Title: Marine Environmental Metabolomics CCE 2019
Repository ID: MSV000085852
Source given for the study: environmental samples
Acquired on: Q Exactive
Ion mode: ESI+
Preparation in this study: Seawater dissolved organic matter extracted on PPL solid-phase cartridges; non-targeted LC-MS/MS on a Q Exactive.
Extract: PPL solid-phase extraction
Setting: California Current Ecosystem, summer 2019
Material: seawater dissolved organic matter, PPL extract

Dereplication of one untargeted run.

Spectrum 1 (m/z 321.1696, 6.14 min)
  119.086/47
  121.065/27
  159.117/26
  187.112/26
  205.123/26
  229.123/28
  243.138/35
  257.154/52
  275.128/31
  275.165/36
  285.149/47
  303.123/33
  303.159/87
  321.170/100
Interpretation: Composition C18H25O5+; not identified further. Estimated probability 1.00.
Peaks:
- 119.086: C9H11+
- 121.065: C8H9O+
- 187.112: C13H15O+
- 205.123: C13H17O2+
- 229.123: C15H17O2+
- 243.138: C16H19O2+
- 257.154: C17H21O2+
- 275.128: C16H19O4+
- 275.165: C17H23O3+
- 285.149: C18H21O3+
- 303.159: C18H23O4+
- 321.170: C18H25O5+ precursor

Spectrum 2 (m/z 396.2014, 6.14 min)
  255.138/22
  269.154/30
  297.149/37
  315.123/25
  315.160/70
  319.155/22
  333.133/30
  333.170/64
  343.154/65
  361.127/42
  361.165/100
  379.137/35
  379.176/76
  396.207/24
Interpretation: Likely formula C20H26O7 ([M+NH4]+, ion C20H30NO7+). Estimated probability 0.97.
Peaks:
- 255.138: C17H19O2+
- 269.154: C18H21O2+
- 297.149: C19H21O3+
- 315.123: C18H19O5+
- 315.160: C19H23O4+
- 319.155: C18H23O5+
- 333.170: C19H25O5+
- 343.154: C20H23O5+
- 361.165: C20H25O6+
- 379.176: C20H27O7+
- 396.207: C20H30NO7+ precursor

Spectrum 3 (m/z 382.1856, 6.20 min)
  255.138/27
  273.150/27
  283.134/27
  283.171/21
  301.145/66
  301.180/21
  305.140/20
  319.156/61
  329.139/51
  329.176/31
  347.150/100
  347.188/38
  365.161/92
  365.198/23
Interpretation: Likely formula C19H24O7 ([M+NH4]+, ion C19H28NO7+). Estimated probability 0.95.
Peaks:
- 255.138: C17H19O2+
- 273.150: C17H21O3+
- 283.134: C18H19O3+
- 301.145: C18H21O4+
- 305.140: C17H21O5+
- 319.156: C18H23O5+
- 329.139: C19H21O5+
- 347.150: C19H23O6+
- 365.161: C19H25O7+

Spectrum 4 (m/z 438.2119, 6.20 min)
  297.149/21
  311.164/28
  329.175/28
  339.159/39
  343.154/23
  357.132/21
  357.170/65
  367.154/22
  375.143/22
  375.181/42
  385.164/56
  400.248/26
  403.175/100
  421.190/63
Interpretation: Likely formula C22H28O8 ([M+NH4]+, ion C22H32NO8+). Estimated probability 0.95.
Peaks:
- 297.149: C19H21O3+
- 311.164: C20H23O3+
- 329.175: C20H25O4+
- 339.159: C21H23O4+
- 343.154: C20H23O5+
- 357.170: C21H25O5+
- 375.181: C21H27O6+
- 403.175: C22H27O7+

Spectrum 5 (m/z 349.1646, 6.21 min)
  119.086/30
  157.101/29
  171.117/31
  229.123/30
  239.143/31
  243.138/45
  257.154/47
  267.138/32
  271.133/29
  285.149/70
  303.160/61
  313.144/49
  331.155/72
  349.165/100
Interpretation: Composition C19H25O6+; not identified further. Estimated probability 1.00.
Peaks:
- 119.086: C9H11+
- 157.101: C12H13+
- 171.117: C13H15+
- 229.123: C15H17O2+
- 239.143: C17H19O+
- 243.138: C16H19O2+
- 257.154: C17H21O2+
- 267.138: C18H19O2+
- 271.133: C17H19O3+
- 285.149: C18H21O3+
- 303.160: C18H23O4+
- 313.144: C19H21O4+
- 331.155: C19H23O5+
- 349.165: C19H25O6+ precursor

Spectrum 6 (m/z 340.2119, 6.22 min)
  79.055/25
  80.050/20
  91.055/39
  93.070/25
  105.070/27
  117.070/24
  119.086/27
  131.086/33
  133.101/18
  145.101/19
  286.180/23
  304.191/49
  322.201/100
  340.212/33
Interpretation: Composition C18H30NO5+; not identified further. Estimated probability 1.00.
Peaks:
- 79.055: C6H7+
- 80.050: C5H6N+
- 91.055: C7H7+
- 93.070: C7H9+
- 105.070: C8H9+
- 117.070: C9H9+
- 119.086: C9H11+
- 131.086: C10H11+
- 286.180: C18H24NO2+
- 322.201: C18H28NO4+
- 340.212: C18H30NO5+ precursor

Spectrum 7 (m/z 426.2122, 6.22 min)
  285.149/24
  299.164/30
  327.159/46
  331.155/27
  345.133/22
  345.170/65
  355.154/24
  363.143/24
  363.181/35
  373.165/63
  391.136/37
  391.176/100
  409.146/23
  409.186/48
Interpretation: Likely formula C21H28O8 ([M+NH4]+, ion C21H32NO8+). Estimated probability 0.94.
Peaks:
- 285.149: C18H21O3+
- 299.164: C19H23O3+
- 327.159: C20H23O4+
- 331.155: C19H23O5+
- 345.170: C20H25O5+
- 355.154: C21H23O5+
- 363.181: C20H27O6+
- 373.165: C21H25O6+
- 391.176: C21H27O7+
- 409.186: C21H29O8+

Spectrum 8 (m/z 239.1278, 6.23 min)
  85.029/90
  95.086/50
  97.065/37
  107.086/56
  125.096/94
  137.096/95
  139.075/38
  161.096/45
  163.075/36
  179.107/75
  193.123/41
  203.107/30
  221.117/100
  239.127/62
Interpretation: Composition C13H19O4+; not identified further. Estimated probability 1.00.
Peaks:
- 85.029: C4H5O2+
- 95.086: C7H11+
- 97.065: C6H9O+
- 107.086: C8H11+
- 125.096: C8H13O+
- 137.096: C9H13O+
- 139.075: C8H11O2+
- 161.096: C11H13O+
- 163.075: C10H11O2+
- 179.107: C11H15O2+
- 193.123: C12H17O2+
- 203.107: C13H15O2+
- 221.117: C13H17O3+
- 239.127: C13H19O4+ precursor

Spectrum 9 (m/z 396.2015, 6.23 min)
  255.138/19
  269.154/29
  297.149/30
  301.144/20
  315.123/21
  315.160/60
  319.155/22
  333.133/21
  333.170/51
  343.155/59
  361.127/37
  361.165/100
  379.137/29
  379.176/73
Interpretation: Likely formula C20H26O7 ([M+NH4]+, ion C20H30NO7+). Estimated probability 0.97.
Peaks:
- 255.138: C17H19O2+
- 269.154: C18H21O2+
- 297.149: C19H21O3+
- 301.144: C18H21O4+
- 315.123: C18H19O5+
- 315.160: C19H23O4+
- 319.155: C18H23O5+
- 333.170: C19H25O5+
- 343.155: C20H23O5+
- 361.165: C20H25O6+
- 379.176: C20H27O7+

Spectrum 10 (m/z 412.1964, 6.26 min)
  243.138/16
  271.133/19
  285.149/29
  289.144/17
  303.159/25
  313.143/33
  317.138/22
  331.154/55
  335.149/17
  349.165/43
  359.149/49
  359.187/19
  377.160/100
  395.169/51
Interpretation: Likely formula C20H26O8 ([M+NH4]+, ion C20H30NO8+). Estimated probability 0.98.
Peaks:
- 243.138: C16H19O2+
- 271.133: C17H19O3+
- 285.149: C18H21O3+
- 289.144: C17H21O4+
- 303.159: C18H23O4+
- 313.143: C19H21O4+
- 317.138: C18H21O5+
- 331.154: C19H23O5+
- 349.165: C19H25O6+
- 377.160: C20H25O7+

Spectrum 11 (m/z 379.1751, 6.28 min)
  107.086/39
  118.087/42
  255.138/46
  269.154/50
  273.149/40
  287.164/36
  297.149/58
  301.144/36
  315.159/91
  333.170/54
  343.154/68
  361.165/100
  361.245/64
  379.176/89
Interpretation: Likely formula C20H26O7 ([M+H]+, ion C20H27O7+). Estimated probability 0.94.
Peaks:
- 107.086: C8H11+
- 255.138: C17H19O2+
- 269.154: C18H21O2+
- 273.149: C17H21O3+
- 287.164: C18H23O3+
- 297.149: C19H21O3+
- 301.144: C18H21O4+
- 315.159: C19H23O4+
- 333.170: C19H25O5+
- 343.154: C20H23O5+
- 361.165: C20H25O6+
- 379.176: C20H27O7+ precursor

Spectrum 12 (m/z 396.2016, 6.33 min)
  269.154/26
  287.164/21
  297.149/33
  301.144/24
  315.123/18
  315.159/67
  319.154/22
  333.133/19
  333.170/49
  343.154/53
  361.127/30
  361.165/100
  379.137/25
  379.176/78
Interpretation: Likely formula C20H26O7 ([M+NH4]+, ion C20H30NO7+). Estimated probability 0.98.
Peaks:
- 269.154: C18H21O2+
- 287.164: C18H23O3+
- 297.149: C19H21O3+
- 301.144: C18H21O4+
- 315.123: C18H19O5+
- 315.159: C19H23O4+
- 319.154: C18H23O5+
- 333.170: C19H25O5+
- 343.154: C20H23O5+
- 361.165: C20H25O6+
- 379.176: C20H27O7+

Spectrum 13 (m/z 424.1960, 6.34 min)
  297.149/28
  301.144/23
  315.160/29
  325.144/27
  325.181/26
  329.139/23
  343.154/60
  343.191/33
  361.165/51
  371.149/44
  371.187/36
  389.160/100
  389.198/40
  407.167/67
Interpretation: Likely formula C21H26O8 ([M+NH4]+, ion C21H30NO8+). Estimated probability 0.91.
Peaks:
- 297.149: C19H21O3+
- 301.144: C18H21O4+
- 315.160: C19H23O4+
- 325.144: C20H21O4+
- 329.139: C19H21O5+
- 343.154: C20H23O5+
- 361.165: C20H25O6+
- 389.160: C21H25O7+

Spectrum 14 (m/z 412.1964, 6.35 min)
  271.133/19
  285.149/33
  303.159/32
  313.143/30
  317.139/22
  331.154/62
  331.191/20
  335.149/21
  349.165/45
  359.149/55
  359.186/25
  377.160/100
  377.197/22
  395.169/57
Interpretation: Likely formula C20H26O8 ([M+NH4]+, ion C20H30NO8+). Estimated probability 0.98.
Peaks:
- 271.133: C17H19O3+
- 285.149: C18H21O3+
- 303.159: C18H23O4+
- 317.139: C18H21O5+
- 331.154: C19H23O5+
- 335.149: C18H23O6+
- 349.165: C19H25O6+
- 377.160: C20H25O7+

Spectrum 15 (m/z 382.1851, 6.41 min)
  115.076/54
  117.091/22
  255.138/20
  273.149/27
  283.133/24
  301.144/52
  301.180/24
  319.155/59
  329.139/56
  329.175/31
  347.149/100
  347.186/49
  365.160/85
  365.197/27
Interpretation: Likely formula C19H24O7 ([M+NH4]+, ion C19H28NO7+). Estimated probability 0.93.
Peaks:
- 115.076: C6H11O2+
- 117.091: C6H13O2+
- 255.138: C17H19O2+
- 273.149: C17H21O3+
- 283.133: C18H19O3+
- 301.144: C18H21O4+
- 319.155: C18H23O5+
- 329.139: C19H21O5+
- 347.149: C19H23O6+
- 365.160: C19H25O7+

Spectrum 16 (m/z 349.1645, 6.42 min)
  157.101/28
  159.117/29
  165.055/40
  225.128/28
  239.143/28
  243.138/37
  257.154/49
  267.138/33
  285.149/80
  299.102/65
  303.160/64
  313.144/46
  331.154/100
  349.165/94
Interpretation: Composition C19H25O6+; not identified further. Estimated probability 0.99.
Peaks:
- 157.101: C12H13+
- 165.055: C9H9O3+
- 225.128: C16H17O+
- 239.143: C17H19O+
- 243.138: C16H19O2+
- 257.154: C17H21O2+
- 267.138: C18H19O2+
- 285.149: C18H21O3+
- 303.160: C18H23O4+
- 313.144: C19H21O4+
- 331.154: C19H23O5+
- 349.165: C19H25O6+ precursor

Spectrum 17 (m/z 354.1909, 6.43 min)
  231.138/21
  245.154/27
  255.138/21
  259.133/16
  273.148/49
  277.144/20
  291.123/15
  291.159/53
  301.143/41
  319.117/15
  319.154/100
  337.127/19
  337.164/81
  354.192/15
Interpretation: Likely formula C18H24O6 ([M+NH4]+, ion C18H28NO6+). Estimated probability 1.00.
Peaks:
- 231.138: C15H19O2+
- 245.154: C16H21O2+
- 255.138: C17H19O2+
- 259.133: C16H19O3+
- 277.144: C16H21O4+
- 291.123: C16H19O5+
- 291.159: C17H23O4+
- 301.143: C18H21O4+
- 319.154: C18H23O5+
- 337.164: C18H25O6+
- 354.192: C18H28NO6+ precursor

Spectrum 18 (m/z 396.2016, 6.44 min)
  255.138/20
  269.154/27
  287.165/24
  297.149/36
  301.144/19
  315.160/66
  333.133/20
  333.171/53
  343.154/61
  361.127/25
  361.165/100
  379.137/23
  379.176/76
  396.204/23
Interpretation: Likely formula C20H26O7 ([M+NH4]+, ion C20H30NO7+). Estimated probability 0.99.
Peaks:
- 269.154: C18H21O2+
- 287.165: C18H23O3+
- 297.149: C19H21O3+
- 301.144: C18H21O4+
- 315.160: C19H23O4+
- 333.171: C19H25O5+
- 343.154: C20H23O5+
- 361.165: C20H25O6+
- 379.176: C20H27O7+
- 396.204: C20H30NO7+ precursor

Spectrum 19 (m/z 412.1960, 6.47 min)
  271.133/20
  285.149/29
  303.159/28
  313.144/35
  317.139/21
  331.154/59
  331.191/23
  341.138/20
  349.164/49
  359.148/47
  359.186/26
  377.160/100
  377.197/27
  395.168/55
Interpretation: Likely formula C20H26O8 ([M+NH4]+, ion C20H30NO8+). Estimated probability 0.96.
Peaks:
- 271.133: C17H19O3+
- 285.149: C18H21O3+
- 303.159: C18H23O4+
- 313.144: C19H21O4+
- 317.139: C18H21O5+
- 331.154: C19H23O5+
- 377.160: C20H25O7+

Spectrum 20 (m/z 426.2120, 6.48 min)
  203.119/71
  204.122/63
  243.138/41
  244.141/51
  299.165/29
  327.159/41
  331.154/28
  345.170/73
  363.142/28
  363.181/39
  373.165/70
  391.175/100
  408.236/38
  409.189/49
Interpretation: Likely formula C21H28O8 ([M+NH4]+, ion C21H32NO8+). Estimated probability 0.94.
Peaks:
- 243.138: C16H19O2+
- 299.165: C19H23O3+
- 327.159: C20H23O4+
- 331.154: C19H23O5+
- 345.170: C20H25O5+
- 363.181: C20H27O6+
- 373.165: C21H25O6+
- 391.175: C21H27O7+

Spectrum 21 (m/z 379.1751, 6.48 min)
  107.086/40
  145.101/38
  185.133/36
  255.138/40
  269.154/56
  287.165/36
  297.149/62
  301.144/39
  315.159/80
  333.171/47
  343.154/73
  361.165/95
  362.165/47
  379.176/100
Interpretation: Composition C20H27O7+; not identified further. Estimated probability 1.00.
Peaks:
- 107.086: C8H11+
- 185.133: C14H17+
- 255.138: C17H19O2+
- 269.154: C18H21O2+
- 287.165: C18H23O3+
- 297.149: C19H21O3+
- 301.144: C18H21O4+
- 315.159: C19H23O4+
- 333.171: C19H25O5+
- 343.154: C20H23O5+
- 361.165: C20H25O6+
- 379.176: C20H27O7+ precursor

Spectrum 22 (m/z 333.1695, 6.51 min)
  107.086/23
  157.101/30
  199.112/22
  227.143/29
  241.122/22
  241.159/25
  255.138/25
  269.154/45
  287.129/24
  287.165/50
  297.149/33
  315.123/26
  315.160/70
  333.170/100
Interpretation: Composition C19H25O5+; not identified further. Estimated probability 1.00.
Peaks:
- 107.086: C8H11+
- 157.101: C12H13+
- 199.112: C14H15O+
- 241.159: C17H21O+
- 255.138: C17H19O2+
- 269.154: C18H21O2+
- 287.129: C17H19O4+
- 287.165: C18H23O3+
- 297.149: C19H21O3+
- 315.160: C19H23O4+
- 333.170: C19H25O5+ precursor

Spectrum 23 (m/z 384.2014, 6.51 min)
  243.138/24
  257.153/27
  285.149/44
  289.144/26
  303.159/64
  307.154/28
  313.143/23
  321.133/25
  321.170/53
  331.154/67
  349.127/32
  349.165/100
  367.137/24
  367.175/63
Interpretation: Likely formula C19H26O7 ([M+NH4]+, ion C19H30NO7+). Estimated probability 0.96.
Peaks:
- 243.138: C16H19O2+
- 257.153: C17H21O2+
- 285.149: C18H21O3+
- 289.144: C17H21O4+
- 303.159: C18H23O4+
- 307.154: C17H23O5+
- 313.143: C19H21O4+
- 321.133: C17H21O6+
- 321.170: C18H25O5+
- 331.154: C19H23O5+
- 349.165: C19H25O6+
- 367.175: C19H27O7+

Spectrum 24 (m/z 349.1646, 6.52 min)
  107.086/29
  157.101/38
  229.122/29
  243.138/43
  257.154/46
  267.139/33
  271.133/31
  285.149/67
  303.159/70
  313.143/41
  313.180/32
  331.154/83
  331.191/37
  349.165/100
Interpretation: Composition C19H25O6+; not identified further. Estimated probability 1.00.
Peaks:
- 107.086: C8H11+
- 157.101: C12H13+
- 229.122: C15H17O2+
- 243.138: C16H19O2+
- 257.154: C17H21O2+
- 267.139: C18H19O2+
- 271.133: C17H19O3+
- 285.149: C18H21O3+
- 303.159: C18H23O4+
- 313.143: C19H21O4+
- 331.154: C19H23O5+
- 349.165: C19H25O6+ precursor

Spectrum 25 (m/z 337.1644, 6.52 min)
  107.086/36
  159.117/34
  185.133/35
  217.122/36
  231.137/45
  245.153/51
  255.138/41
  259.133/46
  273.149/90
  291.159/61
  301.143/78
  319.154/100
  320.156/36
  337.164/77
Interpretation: Composition C18H25O6+; not identified further. Estimated probability 1.00.
Peaks:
- 107.086: C8H11+
- 185.133: C14H17+
- 217.122: C14H17O2+
- 255.138: C17H19O2+
- 259.133: C16H19O3+
- 273.149: C17H21O3+
- 291.159: C17H23O4+
- 301.143: C18H21O4+
- 319.154: C18H23O5+
- 337.164: C18H25O6+ precursor

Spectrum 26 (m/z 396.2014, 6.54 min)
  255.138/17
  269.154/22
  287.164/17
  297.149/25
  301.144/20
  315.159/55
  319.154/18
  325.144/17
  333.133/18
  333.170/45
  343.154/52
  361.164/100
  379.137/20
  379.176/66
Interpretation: Likely formula C20H26O7 ([M+NH4]+, ion C20H30NO7+). Estimated probability 0.98.
Peaks:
- 255.138: C17H19O2+
- 269.154: C18H21O2+
- 287.164: C18H23O3+
- 297.149: C19H21O3+
- 301.144: C18H21O4+
- 319.154: C18H23O5+
- 325.144: C20H21O4+
- 333.170: C19H25O5+
- 343.154: C20H23O5+
- 361.164: C20H25O6+
- 379.176: C20H27O7+

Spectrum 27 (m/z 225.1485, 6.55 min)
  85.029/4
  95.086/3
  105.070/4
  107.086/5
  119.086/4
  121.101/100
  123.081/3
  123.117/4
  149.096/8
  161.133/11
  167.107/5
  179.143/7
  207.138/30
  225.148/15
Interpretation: Likely formula C13H20O3 ([M+H]+, ion C13H21O3+). Estimated probability 0.94.
Peaks:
- 107.086: C8H11+
- 121.101: C9H13+
- 123.117: C9H15+
- 149.096: C10H13O+
- 161.133: C12H17+
- 167.107: C10H15O2+
- 179.143: C12H19O+
- 207.138: C13H19O2+
- 225.148: C13H21O3+ precursor

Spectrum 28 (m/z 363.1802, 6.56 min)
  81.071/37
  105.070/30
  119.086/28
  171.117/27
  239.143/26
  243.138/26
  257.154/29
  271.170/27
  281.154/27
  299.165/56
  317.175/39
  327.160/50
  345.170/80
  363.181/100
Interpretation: Composition C20H27O6+; not identified further. Estimated probability 1.00.
Peaks:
- 81.071: C6H9+
- 105.070: C8H9+
- 119.086: C9H11+
- 171.117: C13H15+
- 239.143: C17H19O+
- 243.138: C16H19O2+
- 257.154: C17H21O2+
- 271.170: C18H23O2+
- 281.154: C19H21O2+
- 299.165: C19H23O3+
- 317.175: C19H25O4+
- 327.160: C20H23O4+
- 345.170: C20H25O5+
- 363.181: C20H27O6+ precursor

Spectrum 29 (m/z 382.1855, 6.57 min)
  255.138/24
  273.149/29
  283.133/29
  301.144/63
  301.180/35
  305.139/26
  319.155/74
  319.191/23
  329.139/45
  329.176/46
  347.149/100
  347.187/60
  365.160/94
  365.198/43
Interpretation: Likely formula C19H24O7 ([M+NH4]+, ion C19H28NO7+). Estimated probability 0.97.
Peaks:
- 255.138: C17H19O2+
- 273.149: C17H21O3+
- 283.133: C18H19O3+
- 301.144: C18H21O4+
- 305.139: C17H21O5+
- 319.155: C18H23O5+
- 329.139: C19H21O5+
- 347.149: C19H23O6+
- 365.160: C19H25O7+

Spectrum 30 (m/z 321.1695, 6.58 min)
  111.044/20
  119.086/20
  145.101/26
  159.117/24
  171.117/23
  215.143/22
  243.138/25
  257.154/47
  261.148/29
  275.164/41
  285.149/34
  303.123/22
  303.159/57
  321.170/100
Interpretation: Composition C18H25O5+; not identified further. Estimated probability 1.00.
Peaks:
- 111.044: C6H7O2+
- 119.086: C9H11+
- 171.117: C13H15+
- 215.143: C15H19O+
- 243.138: C16H19O2+
- 257.154: C17H21O2+
- 275.164: C17H23O3+
- 285.149: C18H21O3+
- 303.159: C18H23O4+
- 321.170: C18H25O5+ precursor
